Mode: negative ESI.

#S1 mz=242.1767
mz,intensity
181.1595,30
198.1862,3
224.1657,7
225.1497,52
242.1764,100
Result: Likely formula C13H25NO3 ([M-H]-, ion C13H24NO3-). Class: Fatty Acyls. Estimated probability 1.00. RT = 1.4 min.
Chance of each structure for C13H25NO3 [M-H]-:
  13-amino-13-oxotridecanoic acid, NC(=O)CCCCCCCCCCCC(=O)O (in silico) 17%
  not listed 83%
Fragment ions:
  242.1764 = C13H24NO3- precursor
  225.1497 = C13H21O3- (NH3 lost)
  224.1657 = C13H22NO2- (H2O lost)
  198.1862 = C12H24NO- (CO2 lost)

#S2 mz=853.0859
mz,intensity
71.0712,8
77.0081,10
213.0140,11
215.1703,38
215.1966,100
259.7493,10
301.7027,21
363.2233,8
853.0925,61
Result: No confident match or formula. RT = 4.9 min

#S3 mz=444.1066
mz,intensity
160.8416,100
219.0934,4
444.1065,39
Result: Unknown. RT = 7.7 min

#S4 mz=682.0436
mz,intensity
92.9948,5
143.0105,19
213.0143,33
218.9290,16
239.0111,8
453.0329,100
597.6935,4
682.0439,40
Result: No confident match or formula. RT = 5.0 min

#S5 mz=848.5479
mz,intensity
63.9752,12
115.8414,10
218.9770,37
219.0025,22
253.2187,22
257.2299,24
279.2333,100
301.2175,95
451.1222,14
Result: Likely formula C46H78NO8P ([M+HCOO]-, ion C47H79NO10P-). Class: Glycerophospholipids. Estimated probability 0.94. RT = 8.6 min.
Fragment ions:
  301.2175 = C20H29O2-
  279.2333 = C18H31O2-
  253.2187 = C16H29O2-

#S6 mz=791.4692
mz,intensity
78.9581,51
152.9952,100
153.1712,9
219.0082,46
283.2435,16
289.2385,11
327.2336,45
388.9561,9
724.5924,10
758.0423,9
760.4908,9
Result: Lipid: PA 22:6_22:6 (C47H69O8P, [M-H]-). Chain lengths come from the fragments; sn-positions and double-bond positions are open. RT = 8.5 min.
Fragment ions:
  327.2336 = C22H31O2-
  283.2435 = C21H31-
  219.0082 = C7H8O6P-

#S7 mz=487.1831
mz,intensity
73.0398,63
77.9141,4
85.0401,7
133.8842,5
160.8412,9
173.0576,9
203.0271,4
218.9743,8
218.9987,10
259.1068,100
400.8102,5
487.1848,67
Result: Not annotated. RT = 1.6 min

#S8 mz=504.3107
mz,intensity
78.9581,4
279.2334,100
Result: Likely formula C25H48NO7P ([M-H]-, ion C25H47NO7P-). Class: Glycerophospholipids. Estimated probability 0.99. RT = 2.6 min.
Chance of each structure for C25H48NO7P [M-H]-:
  CCCCCC=CCC=CCCCCCCCC(=O)OCC(O)COP(=O)(O)OCCN(C)C (in silico) 13%
  CCCCCC=CCC=CCCCCCCCC(=O)OC(CO)COP(=O)(O)OCCN(C)C 13%
  not listed 74%
Fragment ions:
  279.2334 = C18H31O2-

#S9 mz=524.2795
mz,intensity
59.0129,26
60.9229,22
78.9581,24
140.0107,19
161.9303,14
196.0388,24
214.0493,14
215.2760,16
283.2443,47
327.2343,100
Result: Level 3: LPE 22:6 | C27H44NO7P | [M-H]-. RT = 2.4 min.
Fragment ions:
  327.2343 = C22H31O2-
  283.2443 = C21H31-
  214.0493 = C5H13NO6P-
  196.0388 = C5H11NO5P-

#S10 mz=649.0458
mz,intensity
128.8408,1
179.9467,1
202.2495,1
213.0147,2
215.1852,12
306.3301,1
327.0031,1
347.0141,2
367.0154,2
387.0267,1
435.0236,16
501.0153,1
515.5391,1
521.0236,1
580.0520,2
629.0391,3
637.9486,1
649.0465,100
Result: Unassigned. RT = 7.1 min

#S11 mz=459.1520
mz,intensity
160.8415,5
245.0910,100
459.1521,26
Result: Unknown. RT = 2.6 min

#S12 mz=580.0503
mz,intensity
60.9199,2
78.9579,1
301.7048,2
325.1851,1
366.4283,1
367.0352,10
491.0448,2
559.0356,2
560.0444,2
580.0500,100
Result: No confident match or formula. RT = 2.1 min

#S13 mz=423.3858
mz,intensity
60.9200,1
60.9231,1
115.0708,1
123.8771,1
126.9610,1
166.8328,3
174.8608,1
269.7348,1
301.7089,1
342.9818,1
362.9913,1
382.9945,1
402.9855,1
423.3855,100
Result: Unknown. RT = 6.0 min

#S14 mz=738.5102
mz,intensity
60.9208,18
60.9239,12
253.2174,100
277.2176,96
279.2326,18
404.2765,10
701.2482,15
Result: Likely formula C41H74NO8P ([M-H]-, ion C41H73NO8P-). Class: Glycerophospholipids. Estimated probability 0.95. RT = 8.5 min.
Chance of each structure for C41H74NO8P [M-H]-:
  CCC=CCC=CCC=CCCCCCCCC(=O)OC(COC(=O)CCCCCCCC=CCCCCCC)COP(=O)(O)OCCN(C)C 23%
  CCC=CCC=CCC=CCCCCCCCC(=O)OCC(COP(=O)(O)OCCN(C)C)OC(=O)CCCCCCCC=CCCCCCC 16%
  not listed 61%
Fragment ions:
  277.2176 = C18H29O2-
  253.2174 = C16H29O2-

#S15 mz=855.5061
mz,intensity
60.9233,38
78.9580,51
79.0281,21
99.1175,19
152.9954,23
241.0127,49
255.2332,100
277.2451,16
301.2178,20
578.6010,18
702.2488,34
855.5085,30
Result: Lipid: PI 16:0_20:5 (C45H77O13P, [M-H]-). Double-bond positions are not determined. RT = 8.5 min.
Fragment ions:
  855.5085 = C45H76O13P- precursor
  301.2178 = C20H29O2-
  255.2332 = C16H31O2-
  241.0127 = C6H10O8P-
  99.1175 = C7H15-

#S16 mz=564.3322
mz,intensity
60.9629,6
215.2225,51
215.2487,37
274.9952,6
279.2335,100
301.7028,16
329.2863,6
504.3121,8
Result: lysophosphatidylcholine; LPC 18:2; C26H50NO7P; [M+HCOO]-. Double-bond position and branching are not determined. RT = 2.3 min.
Fragment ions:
  504.3121 = C25H47NO7P- (C2H4O2 lost)
  329.2863 = C23H37O-
  279.2335 = C18H31O2-

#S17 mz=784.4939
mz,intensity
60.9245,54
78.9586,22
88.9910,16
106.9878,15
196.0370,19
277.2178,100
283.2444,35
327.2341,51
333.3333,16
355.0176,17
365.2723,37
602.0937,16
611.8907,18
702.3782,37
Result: Likely formula C45H72NO8P ([M-H]-, ion C45H71NO8P-). Class: Glycerophospholipids. Estimated probability 1.00. RT = 8.4 min.
Fragment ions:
  365.2723 = C22H37O4-
  327.2341 = C22H31O2-
  283.2444 = C21H31-
  277.2178 = C18H29O2-
  78.9586 = O3P-

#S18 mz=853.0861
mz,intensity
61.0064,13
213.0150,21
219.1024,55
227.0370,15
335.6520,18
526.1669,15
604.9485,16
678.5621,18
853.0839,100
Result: Not annotated. RT = 3.8 min

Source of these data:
Organism: Danio rerio
Mass spectrometer: Thermo Q Exactive HF-X Orbitrap
Study design: Lipidomics of skeletal muscle from zebrafish lacking Tango2, a gene mutated in human episodic rhabdomyolysis, compared with wild-type siblings. The study asks how Tango2 deficiency alters glycerolipid composition at the basal state.
Method: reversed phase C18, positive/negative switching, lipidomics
Genotype: tango2 mutant
Material: muscle
Time: 4 weeks
This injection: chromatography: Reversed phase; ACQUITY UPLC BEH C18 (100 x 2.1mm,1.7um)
Project: Lipidomics of Tango2 Deficient and Wildtype Zebrafish Muscle Tissue
Accession: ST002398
